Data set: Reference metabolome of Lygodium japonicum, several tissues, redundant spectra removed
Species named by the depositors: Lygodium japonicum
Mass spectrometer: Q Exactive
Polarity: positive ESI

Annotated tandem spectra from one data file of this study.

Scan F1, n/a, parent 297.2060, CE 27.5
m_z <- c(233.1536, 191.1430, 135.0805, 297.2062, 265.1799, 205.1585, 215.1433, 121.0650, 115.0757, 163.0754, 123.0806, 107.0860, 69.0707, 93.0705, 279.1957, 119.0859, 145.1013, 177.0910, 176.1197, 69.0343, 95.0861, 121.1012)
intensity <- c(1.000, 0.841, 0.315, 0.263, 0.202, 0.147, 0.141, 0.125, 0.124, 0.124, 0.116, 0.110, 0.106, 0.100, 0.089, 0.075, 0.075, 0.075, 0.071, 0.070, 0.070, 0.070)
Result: Likely formula C17H28O4 ([M+H]+, ion C17H29O4+). Estimated probability 0.80.
Peak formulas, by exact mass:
297.2062 C17H29O4+ precursor
279.1957 C17H27O3+ (loss of H2O)
265.1799 C16H25O3+ (loss of CH4O)
233.1536 C15H21O2+ (loss of C2H8O2)
215.1433 C15H19O+ (loss of C2H10O3)
205.1585 C14H21O+ (loss of C3H8O3)
191.1430 C13H19O+ (loss of C4H10O3)
163.0754 C10H11O2+ (loss of C7H18O2)
145.1013 C11H13+ (loss of C6H16O4)
135.0805 C9H11O+ (loss of C8H18O3)
123.0806 C8H11O+ (loss of C9H18O3)
121.1012 C9H13+ (loss of C8H16O4)
121.0650 C8H9O+ (loss of C9H20O3)
119.0859 C9H11+ (loss of C8H18O4)
115.0757 C6H11O2+ (loss of C11H18O2)
107.0860 C8H11+ (loss of C9H18O4)
95.0861 C7H11+
93.0705 C7H9+
69.0707 C5H9+
69.0343 C4H5O+

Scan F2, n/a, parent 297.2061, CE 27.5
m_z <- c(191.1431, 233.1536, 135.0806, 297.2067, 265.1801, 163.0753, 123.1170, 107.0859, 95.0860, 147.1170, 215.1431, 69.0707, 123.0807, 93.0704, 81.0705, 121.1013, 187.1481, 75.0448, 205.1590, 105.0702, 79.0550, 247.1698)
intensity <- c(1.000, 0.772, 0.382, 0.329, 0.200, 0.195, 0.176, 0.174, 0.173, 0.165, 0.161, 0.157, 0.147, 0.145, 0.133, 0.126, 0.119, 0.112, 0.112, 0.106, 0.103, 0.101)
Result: Composition C17H29O4+; not identified further. Estimated probability 0.99.
Peak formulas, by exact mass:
297.2067 C17H29O4+ precursor
265.1801 C16H25O3+ (loss of CH4O)
247.1698 C16H23O2+ (loss of CH6O2)
233.1536 C15H21O2+ (loss of C2H8O2)
215.1431 C15H19O+ (loss of C2H10O3)
205.1590 C14H21O+ (loss of C3H8O3)
191.1431 C13H19O+ (loss of C4H10O3)
187.1481 C14H19+ (loss of C3H10O4)
163.0753 C10H11O2+ (loss of C7H18O2)
147.1170 C11H15+ (loss of C6H14O4)
135.0806 C9H11O+ (loss of C8H18O3)
123.1170 C9H15+ (loss of C8H14O4)
123.0807 C8H11O+ (loss of C9H18O3)
121.1013 C9H13+ (loss of C8H16O4)
107.0859 C8H11+ (loss of C9H18O4)
105.0702 C8H9+ (loss of C9H20O4)
95.0860 C7H11+
93.0704 C7H9+
81.0705 C6H9+
79.0550 C6H7+
75.0448 C3H7O2+
69.0707 C5H9+

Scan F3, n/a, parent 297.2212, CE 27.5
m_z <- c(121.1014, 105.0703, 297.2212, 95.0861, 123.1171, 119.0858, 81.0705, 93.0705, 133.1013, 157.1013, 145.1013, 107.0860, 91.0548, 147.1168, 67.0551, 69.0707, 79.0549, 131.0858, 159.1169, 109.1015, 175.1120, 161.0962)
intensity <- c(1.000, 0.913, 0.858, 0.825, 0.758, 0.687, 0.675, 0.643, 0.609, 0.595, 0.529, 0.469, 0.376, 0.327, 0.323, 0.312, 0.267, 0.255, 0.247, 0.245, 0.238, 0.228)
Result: Composition C21H29O+; not identified further. Estimated probability 0.99.
Peak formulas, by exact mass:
297.2212 C21H29O+ precursor
175.1120 C12H15O+ (loss of C9H14)
161.0962 C11H13O+ (loss of C10H16)
159.1169 C12H15+ (loss of C9H14O)
157.1013 C12H13+ (loss of C9H16O)
147.1168 C11H15+ (loss of C10H14O)
145.1013 C11H13+ (loss of C10H16O)
133.1013 C10H13+ (loss of C11H16O)
131.0858 C10H11+ (loss of C11H18O)
123.1171 C9H15+ (loss of C12H14O)
121.1014 C9H13+ (loss of C12H16O)
119.0858 C9H11+ (loss of C12H18O)
109.1015 C8H13+ (loss of C13H16O)
107.0860 C8H11+ (loss of C13H18O)
105.0703 C8H9+ (loss of C13H20O)
95.0861 C7H11+
93.0705 C7H9+
91.0548 C7H7+
81.0705 C6H9+
79.0549 C6H7+
69.0707 C5H9+
67.0551 C5H7+

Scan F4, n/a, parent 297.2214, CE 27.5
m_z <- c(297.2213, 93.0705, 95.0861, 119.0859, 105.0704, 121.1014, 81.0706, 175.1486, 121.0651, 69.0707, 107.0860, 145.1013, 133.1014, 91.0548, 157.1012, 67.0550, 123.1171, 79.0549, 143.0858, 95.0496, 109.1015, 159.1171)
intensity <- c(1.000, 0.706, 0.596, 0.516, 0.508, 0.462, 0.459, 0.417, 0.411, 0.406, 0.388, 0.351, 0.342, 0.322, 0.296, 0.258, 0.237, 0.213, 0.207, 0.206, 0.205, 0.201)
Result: Composition C21H29O+; not identified further. Estimated probability 0.99.
Peak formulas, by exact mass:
297.2213 C21H29O+ precursor
175.1486 C13H19+ (loss of C8H10O)
159.1171 C12H15+ (loss of C9H14O)
157.1012 C12H13+ (loss of C9H16O)
145.1013 C11H13+ (loss of C10H16O)
143.0858 C11H11+ (loss of C10H18O)
133.1014 C10H13+ (loss of C11H16O)
123.1171 C9H15+ (loss of C12H14O)
121.1014 C9H13+ (loss of C12H16O)
121.0651 C8H9O+ (loss of C13H20)
119.0859 C9H11+ (loss of C12H18O)
109.1015 C8H13+ (loss of C13H16O)
107.0860 C8H11+ (loss of C13H18O)
105.0704 C8H9+ (loss of C13H20O)
95.0861 C7H11+
95.0496 C6H7O+
93.0705 C7H9+
91.0548 C7H7+
81.0706 C6H9+
79.0549 C6H7+
69.0707 C5H9+
67.0550 C5H7+

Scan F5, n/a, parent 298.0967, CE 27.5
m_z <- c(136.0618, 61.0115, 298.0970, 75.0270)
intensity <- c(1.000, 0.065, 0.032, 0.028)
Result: Putatively 5'-methylthioadenosine (C11H15N5O3S, [M+H]+): CSCC1OC(n2cnc3c(N)ncnc32)C(O)C1O. Belongs to 5-deoxyribonucleosides.
Peak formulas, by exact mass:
298.0970 C11H16N5O3S+ precursor
136.0618 C5H6N5+ protonated adenine
75.0270 C3H7S+
61.0115 C2H5S+

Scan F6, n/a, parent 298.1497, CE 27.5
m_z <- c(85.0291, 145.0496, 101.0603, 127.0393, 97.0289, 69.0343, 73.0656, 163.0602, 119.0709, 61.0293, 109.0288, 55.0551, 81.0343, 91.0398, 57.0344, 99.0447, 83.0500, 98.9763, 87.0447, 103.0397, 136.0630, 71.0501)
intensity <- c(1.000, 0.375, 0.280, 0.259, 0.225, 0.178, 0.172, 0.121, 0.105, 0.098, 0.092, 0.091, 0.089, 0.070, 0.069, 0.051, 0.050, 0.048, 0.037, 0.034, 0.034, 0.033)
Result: Likely formula C11H20O8 ([M+NH4]+, ion C11H24NO8+). Likely class: Fatty Acyls. Estimated probability 0.98.
Peak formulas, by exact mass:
163.0602 C6H11O5+ (loss of C5H13NO3)
145.0496 C6H9O4+ (loss of C5H15NO4)
127.0393 C6H7O3+ (loss of C5H17NO5)
119.0709 C5H11O3+ (loss of C6H13NO5)
109.0288 C6H5O2+ (loss of C5H19NO6)
101.0603 C5H9O2+ (loss of C6H15NO6)
99.0447 C5H7O2+ (loss of C6H17NO6)
97.0289 C5H5O2+
91.0398 C3H7O3+
85.0291 C4H5O2+
83.0500 C5H7O+
81.0343 C5H5O+
73.0656 C4H9O+
69.0343 C4H5O+
61.0293 C2H5O2+
57.0344 C3H5O+
55.0551 C4H7+

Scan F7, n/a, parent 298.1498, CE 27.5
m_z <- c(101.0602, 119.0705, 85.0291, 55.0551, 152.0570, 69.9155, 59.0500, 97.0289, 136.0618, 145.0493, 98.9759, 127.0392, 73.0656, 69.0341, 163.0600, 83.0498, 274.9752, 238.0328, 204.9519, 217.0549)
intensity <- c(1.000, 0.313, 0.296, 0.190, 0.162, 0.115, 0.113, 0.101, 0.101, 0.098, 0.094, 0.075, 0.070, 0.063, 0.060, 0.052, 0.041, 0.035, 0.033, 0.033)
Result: Likely formula C11H20O8 ([M+NH4]+, ion C11H24NO8+). Estimated probability 0.94.
Peak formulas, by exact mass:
163.0600 C6H11O5+ (loss of C5H13NO3)
145.0493 C6H9O4+ (loss of C5H15NO4)
127.0392 C6H7O3+ (loss of C5H17NO5)
119.0705 C5H11O3+ (loss of C6H13NO5)
101.0602 C5H9O2+ (loss of C6H15NO6)
97.0289 C5H5O2+
85.0291 C4H5O2+
83.0498 C5H7O+
73.0656 C4H9O+
69.0341 C4H5O+
59.0500 C3H7O+
55.0551 C4H7+

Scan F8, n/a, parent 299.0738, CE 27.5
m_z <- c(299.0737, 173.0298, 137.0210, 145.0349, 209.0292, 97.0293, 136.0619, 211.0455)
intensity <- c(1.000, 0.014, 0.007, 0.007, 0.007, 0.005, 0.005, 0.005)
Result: Likely formula C11H16O8 ([M+Na]+, ion C11H16NaO8+). Estimated probability 0.91.
Peak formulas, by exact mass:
299.0737 C11H16NaO8+ precursor
211.0455 C6H11O8+ (loss of C5H5Na)
209.0292 C6H9O8+ (loss of C5H7Na)
173.0298 C3H9O8+ (loss of C8H7Na)
137.0210 C5H6NaO3+ (loss of C6H10O5)
97.0293 C5H5O2+
Structure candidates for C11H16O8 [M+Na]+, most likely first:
44% Ranunculin, O=C1C=CC(COC2OC(CO)C(O)C(O)C2O)O1
56% other
